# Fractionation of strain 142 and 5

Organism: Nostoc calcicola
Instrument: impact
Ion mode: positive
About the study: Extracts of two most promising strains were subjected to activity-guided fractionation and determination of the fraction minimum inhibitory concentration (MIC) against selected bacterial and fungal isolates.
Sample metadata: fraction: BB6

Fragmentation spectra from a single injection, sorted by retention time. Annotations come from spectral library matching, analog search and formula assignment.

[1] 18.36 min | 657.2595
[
102.0681|25 = C3H8N3O+
117.0919|64 = C6H13O2+
124.0817|37
133.0868|60
146.0953|24
155.1007|29
175.1353|26
177.1128|39
639.2470|32 = C34H30F3N8O2+ (H2O lost)
657.2601|100 = C34H32F3N8O3+ precursor
]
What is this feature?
Level 4: C34H31F3N8O3 | [M+H]+.

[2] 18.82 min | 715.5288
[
102.0683|19
117.0915|100 = C6H13O2+
124.0823|30
133.0871|86
146.0959|24
155.1010|30
175.1336|47
177.1135|54
188.1052|22
233.1772|20
]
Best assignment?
C36H75O13+; most likely C36H74O13 as [M+H]+. No structure assigned. Estimated probability 0.94.

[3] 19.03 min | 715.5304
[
102.0684|27
117.0921|91 = C6H13O2+
124.0823|33
133.0869|100
155.1011|23
166.0912|31
175.1350|36
177.1141|68
188.1040|23
233.1761|27
]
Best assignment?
C36H75O13+; most likely C36H74O13 as [M+H]+. No structure assigned. Estimated probability 0.94.

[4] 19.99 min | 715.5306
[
117.0926|100 = C6H13O2+
124.0825|30
133.0874|98
144.0785|27
155.0998|36
166.0916|39
175.1343|55
177.1140|75
188.1048|26
233.1759|24
]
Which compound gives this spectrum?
C36H75O13+; most likely C36H74O13 as [M+H]+. No structure assigned. Estimated probability 0.94.

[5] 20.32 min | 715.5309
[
117.0920|100 = C6H13O2+
124.0812|35
133.0870|95
146.0942|27
155.1002|34
166.0915|39
175.1342|46
177.1136|75
188.1054|28
221.1412|25
]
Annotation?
C36H75O13+; most likely C36H74O13 as [M+H]+. No structure assigned. Estimated probability 0.94.

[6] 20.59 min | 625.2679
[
102.0680|17
117.0916|30 = C6H13O2+
124.0825|17
133.0867|39
146.0949|15
155.1008|12
175.1335|19
177.1130|31
607.2606|12 = C34H38F2N2O4P+ (H2O lost)
625.2697|100 = C34H40F2N2O5P+ precursor
]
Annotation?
Level 4: C34H40F2N2O5P+.

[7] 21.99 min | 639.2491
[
102.0686|17
117.0921|41 = C6H13O2+
124.0813|19
133.0871|52
175.1331|21
177.1135|27
603.2273|19 = C34H26F3N8+ (2 H2O lost)
621.2413|91 = C34H28F3N8O+ (H2O lost)
622.2408|30
639.2493|100 = C34H30F3N8O2+ precursor
]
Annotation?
Formula C34H29F3N8O2 ([M+H]+), rings plus double bonds: 23. No structure assigned.

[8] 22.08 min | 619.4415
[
102.0686|6
117.0912|20 = C6H13O2+
124.0828|8
133.0867|24
144.0789|10
146.0971|8
166.0916|7
175.1347|10
177.1139|11
619.4440|100 = C31H64NaO10+ precursor
]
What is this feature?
C31H64NaO10+; most likely C31H64O10 as [M+Na]+. No structure assigned. Estimated probability 0.92.

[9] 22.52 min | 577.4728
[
95.0864|16 = C7H11+
97.1021|31 = C7H13+
109.1027|18 = C8H13+
111.1179|41 = C8H15+
123.1176|20 = C9H15+
125.1340|29 = C9H17+
137.1338|20 = C10H17+
361.3861|30
379.3970|100 = C26H51O+
380.4001|34
]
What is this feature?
C32H64O8, [M+H]+, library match (level 2). SMILES C(CCCCCCCCCCCCCCCCC(O)CCOC1OC(CO)C(O)C(O)C1O)CCCCC(C)O The spectrum does not place double bonds or branches.

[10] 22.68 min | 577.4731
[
97.1021|36 = C7H13+
109.1019|19 = C8H13+
111.1176|38 = C8H15+
123.1178|20 = C9H15+
125.1337|25 = C9H17+
137.1339|20 = C10H17+
139.1491|16 = C10H19+
361.3857|34
379.3970|100 = C26H51O+
380.4003|30
]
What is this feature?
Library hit: CC(O)CCCCCCCCCCCCCCCCCCCCCC(O)CCOC1OC(CO)C(O)C(O)C1O; C32H64O8; [M+H]+. Chain, branch and double-bond positions are not determined. (Lipids and lipid-like molecules > Fatty Acyls)

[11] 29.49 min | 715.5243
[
117.0922|79 = C6H13O2+
133.0866|100
144.0781|38
166.0914|52
175.1342|45
177.1134|74
188.1052|50
713.4754|33
713.6685|33
713.8781|36
]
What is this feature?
C36H75O13+; most likely C36H74O13 as [M+H]+. No structure assigned. Estimated probability 0.94.

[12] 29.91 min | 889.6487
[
117.0924|100 = C6H13O2+
133.0866|48
166.0929|31
175.1344|62
177.1145|46
188.1059|33
199.1271|20
232.1312|23
233.1759|34
887.6553|22
]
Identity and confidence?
C45H93O16+; most likely C45H92O16 as [M+H]+. No structure assigned. Class: Organooxygen compounds. Estimated probability 0.91.
Possible structures for C45H92O16 [M+H]+ (probability): 0.24 CC(O)COC(C)COC(C)COC(C)COC(C)COC(C)COC(C)COC(C)COC(C)COC(C)COC(C)COC(C)COC(C)COC(C)COC(C)CO; 0.76 something else
